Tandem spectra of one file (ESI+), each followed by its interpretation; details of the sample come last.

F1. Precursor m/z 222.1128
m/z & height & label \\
58.0657 & 52 & C3H8N+ (loss of C9H8O3) \\
59.0735 & 5 &  \\
60.0813 & 5 & C3H10N+ (loss of C9H6O3) \\
79.0545 & 6 & C6H7+ (loss of C6H9NO3) \\
91.0543 & 14 & C7H7+ (loss of C5H9NO3) \\
93.0701 & 15 & C7H9+ (loss of C5H7NO3) \\
101.0596 & 2 & C5H9O2+ (loss of C7H7NO) \\
112.9669 & 5 &  \\
113.9639 & 4 &  \\
114.9482 & 4 &  \\
118.0414 & 3 &  \\
119.0493 & 50 & C8H7O+ (loss of C4H9NO2) \\
119.0857 & 2 & C9H11+ (loss of C3H5NO3) \\
120.0527 & 3 &  \\
121.0650 & 12 & C8H9O+ (loss of C4H7NO2) \\
123.0807 & 2 & C8H11O+ (loss of C4H5NO2) \\
132.9590 & 3 &  \\
135.0444 & 14 & C8H7O2+ (loss of C4H9NO) \\
137.9645 & 11 &  \\
140.9618 & 7 &  \\
141.9589 & 6 &  \\
149.0235 & 2 & C8H5O3+ (loss of C4H11N) \\
155.9749 & 25 &  \\
156.9828 & 10 &  \\
159.9459 & 5 &  \\
163.0390 & 12 & C9H7O3+ (loss of C3H9N) \\
165.0548 & 19 & C9H9O3+ (loss of C3H7N) \\
174.9933 & 4 &  \\
177.1274 & 3 &  \\
177.9567 & 13 &  \\
178.1229 & 47 & C11H16NO+ (loss of CO2) \\
179.1260 & 5 &  \\
182.9620 & 7 &  \\
200.9725 & 22 &  \\
205.1224 & 4 &  \\
222.1128 & 100 & C12H16NO3+ precursor \\
Best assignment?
Ion formula C12H16NO3+; adduct and structure open. Observed at 204 s.

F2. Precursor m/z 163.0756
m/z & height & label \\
55.0547 & 3 &  \\
55.9350 & 6 &  \\
57.0704 & 4 &  \\
73.0289 & 3 &  \\
90.9478 & 7 &  \\
92.9519 & 7 &  \\
93.9597 & 7 &  \\
100.9569 & 3 &  \\
105.0336 & 100 & C7H5O+ (loss of C3H6O) \\
105.9349 & 3 &  \\
106.0370 & 6 &  \\
109.9546 & 8 &  \\
116.0709 & 19 &  \\
116.9519 & 21 &  \\
117.9595 & 13 &  \\
118.9676 & 18 &  \\
119.9753 & 19 &  \\
121.9547 & 4 &  \\
134.9622 & 5 &  \\
139.9649 & 4 &  \\
163.0756 & 29 & C10H11O2+ precursor \\
Which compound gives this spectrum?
Ion formula C10H11O2+; adduct and structure open. May be an in-source fragment. Observed at 207 s.

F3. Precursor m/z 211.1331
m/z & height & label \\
69.0703 & 8 & C5H9+ (loss of C7H10O3) \\
81.0701 & 11 & C6H9+ (loss of C6H10O3) \\
85.0649 & 4 & C5H9O+ (loss of C7H10O2) \\
88.0759 & 5 &  \\
91.0543 & 7 & C7H7+ (loss of C5H12O3) \\
93.0701 & 8 & C7H9+ (loss of C5H10O3) \\
95.0492 & 3 &  \\
95.0855 & 7 & C7H11+ (loss of C5H8O3) \\
97.0649 & 4 & C6H9O+ (loss of C6H10O2) \\
105.0337 & 60 & C7H5O+ (loss of C5H14O2) \\
105.0700 & 6 & C8H9+ (loss of C4H10O3) \\
106.0369 & 4 &  \\
107.0855 & 10 & C8H11+ (loss of C4H8O3) \\
109.0650 & 10 & C7H9O+ (loss of C5H10O2) \\
109.1014 & 7 & C8H13+ (loss of C4H6O3) \\
113.0598 & 7 & C6H9O2+ (loss of C6H10O) \\
119.0856 & 9 & C9H11+ (loss of C3H8O3) \\
123.1168 & 7 & C9H15+ (loss of C3H4O3) \\
125.0598 & 4 &  \\
125.0964 & 3 &  \\
133.1011 & 6 & C10H13+ (loss of C2H6O3) \\
135.0805 & 14 & C9H11O+ (loss of C3H8O2) \\
135.1171 & 5 & C10H15+ (loss of C2H4O3) \\
147.1170 & 33 & C11H15+ (loss of CH2O2 + H2O) \\
148.1203 & 4 &  \\
149.0600 & 100 & C9H9O2+ (loss of C3H10O) \\
149.0961 & 6 & C10H13O+ (loss of C2H6O2) \\
150.0631 & 9 &  \\
151.1120 & 10 & C10H15O+ (loss of C2H4O2) \\
153.0913 & 8 & C9H13O2+ (loss of C3H6O) \\
157.1014 & 12 & C12H13+ (loss of 3 H2O) \\
165.1276 & 10 & C11H17O+ (loss of CH2O2) \\
175.1119 & 16 & C12H15O+ (loss of 2 H2O) \\
187.9170 & 6 &  \\
193.1228 & 12 & C12H17O2+ (loss of H2O) \\
211.1329 & 10 & C12H19O3+ precursor \\
Best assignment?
Ion formula C12H19O3+; adduct and structure open. Observed at 197 s.

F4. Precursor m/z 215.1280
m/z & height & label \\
55.0548 & 19 & C4H7+ (loss of C7H12O4) \\
57.0704 & 40 & C4H9+ (loss of C7H10O4) \\
67.0547 & 8 & C5H7+ (loss of C6H12O4) \\
69.0702 & 13 & C5H9+ (loss of C6H10O4) \\
71.0496 & 7 & C4H7O+ (loss of C7H12O3) \\
72.0811 & 81 &  \\
72.9374 & 7 &  \\
81.0701 & 7 & C6H9+ (loss of C5H10O4) \\
83.0493 & 40 & C5H7O+ (loss of C6H12O3) \\
83.0856 & 12 & C6H11+ (loss of C5H8O4) \\
85.0649 & 9 & C5H9O+ (loss of C6H10O3) \\
93.0702 & 8 & C7H9+ (loss of C4H10O4) \\
95.0856 & 19 & C7H11+ (loss of C4H8O4) \\
97.0649 & 47 & C6H9O+ (loss of C5H10O3) \\
99.0442 & 19 & C5H7O2+ (loss of C6H12O2) \\
99.0805 & 10 & C6H11O+ (loss of C5H8O3) \\
101.0599 & 12 & C5H9O2+ (loss of C6H10O2) \\
105.0703 & 9 & C8H9+ (loss of C3H10O4) \\
111.0442 & 20 & C6H7O2+ (loss of C5H12O2) \\
121.1015 & 15 & C9H13+ (loss of C2H6O4) \\
123.0806 & 100 & C8H11O+ (loss of C3H8O3) \\
126.1278 & 7 &  \\
132.1021 & 76 &  \\
133.1013 & 11 & C10H13+ (loss of CH6O4) \\
141.0911 & 10 & C8H13O2+ (loss of C3H6O2) \\
151.1485 & 6 &  \\
155.0703 & 25 & C8H11O3+ (loss of C3H8O) \\
156.1386 & 21 &  \\
173.0811 & 23 & C8H13O4+ (loss of C3H6) \\
174.9769 & 17 &  \\
179.1066 & 10 & C11H15O2+ (loss of 2 H2O) \\
181.1224 & 15 &  \\
192.9669 & 8 &  \\
199.0963 & 7 & C10H15O4+ (loss of CH4) \\
202.9475 & 7 &  \\
215.1280 & 14 & C11H19O4+ precursor \\
Which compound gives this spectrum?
C11H19O4+; most likely C11H18O4 as [M+H]+. No structure assigned. Observed at 197 s.

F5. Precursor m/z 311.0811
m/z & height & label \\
92.0496 & 26 & C6H6N+ \\
108.0445 & 43 & C6H6NO+ \\
127.0503 & 3 & C5H7N2O2+ (loss of C7H8N2O2S) \\
154.0613 & 3 & C6H8N3O2+ (loss of C6H7NO2S) \\
155.0691 & 6 &  \\
156.0115 & 76 & C6H6NO2S+ (loss of C6H9N3O2) \\
156.0770 & 87 & C6H10N3O2+ (loss of C6H5NO2S) \\
157.0151 & 5 &  \\
157.0802 & 5 &  \\
173.0586 & 3 &  \\
218.0233 & 13 & C6H8N3O4S+ (loss of C6H7N) \\
230.0801 & 4 &  \\
245.1036 & 20 & C12H13N4O2+ (loss of H2O2S) \\
311.0811 & 100 & C12H15N4O4S+ precursor \\
Best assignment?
Neutral formula C12H14N4O4S ([M+H]+); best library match Sulfadimethoxine, SMILES c1cc(N)ccc1S(=O)(=O)Nc1cc(OC)nc(OC)n1. The spectrum does not separate it from Sulfadoxine (COc1ncnc(NS(=O)(=O)c2ccc(N)cc2)c1OC). Class: Benzene and substituted derivatives. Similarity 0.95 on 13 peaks. Observed at 194 s.

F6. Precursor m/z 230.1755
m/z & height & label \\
55.0548 & 7 & C4H7+ (loss of C8H17NO3) \\
67.0546 & 17 & C5H7+ (loss of C7H17NO3) \\
69.0703 & 10 & C5H9+ (loss of C7H15NO3) \\
81.0701 & 13 & C6H9+ (loss of C6H15NO3) \\
83.0858 & 12 & C6H11+ (loss of C6H13NO3) \\
85.0649 & 14 & C5H9O+ (loss of C7H15NO2) \\
93.0700 & 11 & C7H9+ (loss of C5H15NO3) \\
95.0856 & 13 & C7H11+ (loss of C5H13NO3) \\
97.0650 & 18 & C6H9O+ (loss of C6H15NO2) \\
107.0856 & 17 & C8H11+ (loss of C4H13NO3) \\
109.1013 & 11 & C8H13+ (loss of C4H11NO3) \\
111.0807 & 7 & C7H11O+ (loss of C5H13NO2) \\
118.9493 & 8 &  \\
121.1013 & 14 & C9H13+ (loss of C3H11NO3) \\
121.9728 & 7 &  \\
135.0807 & 5 & C9H11O+ (loss of C3H13NO2) \\
135.1172 & 5 & C10H15+ (loss of C2H9NO3) \\
137.0964 & 16 & C9H13O+ (loss of C3H11NO2) \\
144.1385 & 22 & C8H18NO+ (loss of C4H6O2) \\
147.1169 & 11 & C11H15+ (loss of CH9NO3) \\
147.9520 & 6 &  \\
149.1328 & 22 & C11H17+ (loss of CH7NO3) \\
155.1066 & 10 & C9H15O2+ (loss of C3H9NO) \\
159.1169 & 9 & C12H15+ (loss of H9NO3) \\
165.9629 & 17 &  \\
166.1592 & 29 & C11H20N+ (loss of CH2O2 + H2O) \\
167.1433 & 9 & C11H19O+ (loss of CH5NO2) \\
177.1277 & 14 & C12H17O+ (loss of 2 H2O + NH3) \\
181.1335 & 9 &  \\
194.1543 & 11 & C12H20NO+ (loss of 2 H2O) \\
195.1382 & 33 & C12H19O2+ (loss of H2O + NH3) \\
196.1410 & 6 &  \\
208.9545 & 7 &  \\
212.1648 & 100 & C12H22NO2+ (loss of H2O) \\
213.1681 & 17 &  \\
221.8598 & 14 &  \\
What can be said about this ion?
Ion formula C12H24NO3+; adduct and structure open. Observed at 203 s.

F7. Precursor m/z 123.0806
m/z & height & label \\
55.9350 & 4 &  \\
56.9653 & 2 &  \\
67.0547 & 2 & C5H7+ (loss of C3H4O) \\
70.0130 & 2 &  \\
79.0182 & 13 & C5H3O+ (loss of C3H8) \\
79.0545 & 5 & C6H7+ (loss of C2H4O) \\
79.0850 & 2 &  \\
81.0701 & 6 & C6H9+ (loss of C2H2O) \\
82.0141 & 2 &  \\
83.0606 & 3 &  \\
88.0233 & 5 &  \\
89.0600 & 2 &  \\
95.0494 & 2 & C6H7O+ (loss of C2H4) \\
95.0856 & 3 & C7H11+ (loss of CO) \\
96.0444 & 5 &  \\
100.0244 & 3 &  \\
123.0806 & 100 & C8H11O+ precursor \\
Annotation?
C8H11O+; most likely C8H10O as [M+H]+. No structure assigned. Observed at 196 s.

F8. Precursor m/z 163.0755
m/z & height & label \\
55.0549 & 5 & C4H7+ (loss of C6H4O2) \\
55.9350 & 6 &  \\
57.0704 & 5 &  \\
89.0598 & 7 &  \\
92.9518 & 5 &  \\
93.9596 & 6 &  \\
100.9569 & 4 &  \\
105.0336 & 100 & C7H5O+ (loss of C3H6O) \\
105.0701 & 3 &  \\
106.0369 & 9 &  \\
116.0708 & 18 &  \\
116.9517 & 15 &  \\
117.9595 & 8 &  \\
118.9675 & 15 &  \\
119.9753 & 13 &  \\
134.9624 & 4 &  \\
140.0300 & 4 &  \\
163.0756 & 31 & C10H11O2+ precursor \\
What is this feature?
Ion formula C10H11O2+; adduct and structure open. Observed at 197 s.
Possible structures for C10H10O2 [M+H]+ (probability): Benzoylacetone, CC(=O)CC(=O)c1ccccc1 0.34; Allyl benzoate, C=CCOC(=O)c1ccccc1 0.18; other 0.48

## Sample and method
Species: Mus musculus
Mass spectrometer: Q Exactive
Material: serum
Method: C18 positive mode DDA Q Exactive
Data set: Maternal Infant Mouse Antibiotics
MassIVE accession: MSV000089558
